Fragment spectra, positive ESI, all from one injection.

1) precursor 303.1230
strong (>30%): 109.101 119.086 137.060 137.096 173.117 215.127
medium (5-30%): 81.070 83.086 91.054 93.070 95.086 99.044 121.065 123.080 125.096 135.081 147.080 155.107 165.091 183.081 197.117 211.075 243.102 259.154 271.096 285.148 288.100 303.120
Composition C17H19O5+; not identified further. RT 210 s.

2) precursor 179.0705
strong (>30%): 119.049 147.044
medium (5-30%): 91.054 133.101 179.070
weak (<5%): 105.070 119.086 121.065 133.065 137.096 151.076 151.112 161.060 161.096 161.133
Composition C10H11O3+; not identified further. Possibly formed in the source. RT 210 s.

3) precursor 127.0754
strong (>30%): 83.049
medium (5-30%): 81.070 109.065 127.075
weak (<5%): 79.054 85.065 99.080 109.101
Composition C7H11O2+; not identified further. RT 213 s.

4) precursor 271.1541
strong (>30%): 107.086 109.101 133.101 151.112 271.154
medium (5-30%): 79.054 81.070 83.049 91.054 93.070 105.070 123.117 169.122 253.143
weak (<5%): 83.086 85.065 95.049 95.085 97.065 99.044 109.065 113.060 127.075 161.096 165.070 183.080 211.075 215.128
Composition C14H23O5+; not identified further. RT 214 s.

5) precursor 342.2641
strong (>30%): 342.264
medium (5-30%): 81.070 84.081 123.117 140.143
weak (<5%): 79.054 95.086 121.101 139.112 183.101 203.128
Composition C19H36NO4+; not identified further. Class: Fatty Acyls. RT 215 s.

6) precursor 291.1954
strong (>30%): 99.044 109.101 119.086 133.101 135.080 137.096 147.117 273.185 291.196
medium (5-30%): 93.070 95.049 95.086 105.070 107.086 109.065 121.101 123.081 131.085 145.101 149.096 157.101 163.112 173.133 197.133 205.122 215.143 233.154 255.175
Composition C18H27O3+; not identified further. RT 215 s.

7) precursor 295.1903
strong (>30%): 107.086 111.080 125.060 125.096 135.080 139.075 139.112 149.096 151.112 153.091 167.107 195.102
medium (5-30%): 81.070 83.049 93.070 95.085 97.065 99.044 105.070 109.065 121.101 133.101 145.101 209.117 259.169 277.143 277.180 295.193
Composition C17H27O4+; not identified further. RT 217 s.

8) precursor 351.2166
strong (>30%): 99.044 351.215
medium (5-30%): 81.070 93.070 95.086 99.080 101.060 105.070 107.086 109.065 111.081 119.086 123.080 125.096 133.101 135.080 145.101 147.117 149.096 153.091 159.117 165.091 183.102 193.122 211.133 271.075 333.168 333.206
Composition C20H31O5+; not identified further. RT 218 s.

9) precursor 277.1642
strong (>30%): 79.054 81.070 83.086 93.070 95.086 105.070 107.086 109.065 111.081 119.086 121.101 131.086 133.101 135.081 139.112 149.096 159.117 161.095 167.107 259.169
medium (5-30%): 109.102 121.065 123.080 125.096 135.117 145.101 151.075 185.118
Composition C13H25O6+; not identified further. This ion alone may not settle the call. RT 219 s.

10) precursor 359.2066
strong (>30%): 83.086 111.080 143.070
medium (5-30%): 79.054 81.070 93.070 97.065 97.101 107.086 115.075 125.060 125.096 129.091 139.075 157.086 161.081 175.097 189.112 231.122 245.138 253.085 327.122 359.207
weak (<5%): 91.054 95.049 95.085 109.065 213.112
Composition C18H31O7+; not identified further. RT 220 s.

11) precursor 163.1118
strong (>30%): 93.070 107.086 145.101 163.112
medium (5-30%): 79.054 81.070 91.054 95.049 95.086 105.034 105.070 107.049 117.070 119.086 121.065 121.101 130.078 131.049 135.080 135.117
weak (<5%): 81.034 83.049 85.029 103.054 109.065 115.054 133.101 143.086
Composition C11H15O+; not identified further. RT 223 s.

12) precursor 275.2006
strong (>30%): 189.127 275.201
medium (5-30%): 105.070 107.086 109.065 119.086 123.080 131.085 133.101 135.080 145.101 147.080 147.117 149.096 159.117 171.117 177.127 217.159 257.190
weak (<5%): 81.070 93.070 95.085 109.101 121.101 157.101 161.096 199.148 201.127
Composition C18H27O2+; not identified further. Possibly formed in the source. RT 224 s.

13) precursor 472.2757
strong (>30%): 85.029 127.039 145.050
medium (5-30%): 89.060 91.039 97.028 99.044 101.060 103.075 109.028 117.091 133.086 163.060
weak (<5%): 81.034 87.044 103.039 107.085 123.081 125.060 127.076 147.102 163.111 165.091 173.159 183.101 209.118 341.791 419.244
Likely formula C20H38O11 ([M+NH4]+, ion C20H42NO11+). Class: Fatty Acyls. RT 224 s.
Candidates for C20H38O11 [M+NH4]+, with the chance of each: 18% CCCCCCCCOC1OC(CO)C(OC2OC(CO)C(O)C(O)C2O)C(O)C1O | 82% other

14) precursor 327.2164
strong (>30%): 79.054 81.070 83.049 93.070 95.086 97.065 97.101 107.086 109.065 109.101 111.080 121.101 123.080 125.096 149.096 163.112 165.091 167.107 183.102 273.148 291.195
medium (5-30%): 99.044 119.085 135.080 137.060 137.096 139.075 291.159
Composition C18H31O5+; not identified further. RT 225 s.

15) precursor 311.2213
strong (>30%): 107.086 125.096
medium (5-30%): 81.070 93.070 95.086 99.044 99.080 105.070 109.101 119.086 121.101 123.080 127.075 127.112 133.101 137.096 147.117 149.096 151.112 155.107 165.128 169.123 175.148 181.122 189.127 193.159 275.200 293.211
Composition C18H31O4+; not identified further. Possibly formed in the source. RT 226 s.

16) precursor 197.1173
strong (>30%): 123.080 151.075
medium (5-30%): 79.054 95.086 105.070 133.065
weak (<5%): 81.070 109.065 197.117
Composition C11H17O3+; not identified further. RT 227 s.

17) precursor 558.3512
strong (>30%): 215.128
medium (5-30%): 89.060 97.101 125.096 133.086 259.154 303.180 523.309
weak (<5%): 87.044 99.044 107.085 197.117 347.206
Likely formula C25H48O12 ([M+NH4]+, ion C25H52NO12+). RT 229 s.
Candidates for C25H48O12 [M+NH4]+, with the chance of each: 13% O=C(O)CCCCCCCC(=O)OCCOCCOCCOCCOCCOCCOCCOCCO (in silico) | 9% O=C(CCCCCCCC(=O)OCCOCCOCCOCCO)OCCOCCOCCOCCO (in silico) | 78% other

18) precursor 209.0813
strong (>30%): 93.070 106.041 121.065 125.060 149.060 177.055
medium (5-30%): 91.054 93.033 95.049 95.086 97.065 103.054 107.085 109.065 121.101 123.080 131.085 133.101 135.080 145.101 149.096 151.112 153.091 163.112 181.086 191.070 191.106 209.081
Composition C11H13O4+; not identified further. RT 229 s.

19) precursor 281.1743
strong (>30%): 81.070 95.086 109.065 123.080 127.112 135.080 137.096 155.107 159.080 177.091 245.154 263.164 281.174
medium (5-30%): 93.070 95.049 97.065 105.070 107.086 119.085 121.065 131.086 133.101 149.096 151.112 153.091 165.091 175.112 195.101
Composition C16H25O4+; not identified further. RT 229 s.

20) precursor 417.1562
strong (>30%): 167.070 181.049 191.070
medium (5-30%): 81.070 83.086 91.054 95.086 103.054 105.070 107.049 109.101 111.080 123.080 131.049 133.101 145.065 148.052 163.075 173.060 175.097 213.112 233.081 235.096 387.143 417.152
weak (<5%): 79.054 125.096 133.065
Composition C22H25O8+; not identified further. Class: Furanoid lignans. RT 229 s.

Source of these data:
Species named by the depositors: Homo sapiens
Mass spectrometer: Q Exactive
Study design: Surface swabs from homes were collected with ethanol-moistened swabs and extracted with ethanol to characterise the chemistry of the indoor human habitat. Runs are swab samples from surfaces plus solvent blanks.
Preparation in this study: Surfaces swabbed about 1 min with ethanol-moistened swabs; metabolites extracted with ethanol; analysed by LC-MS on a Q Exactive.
Setting: house
Material: surface swab
Extract: ethanol
Study: Homechem LCMS data
Accession: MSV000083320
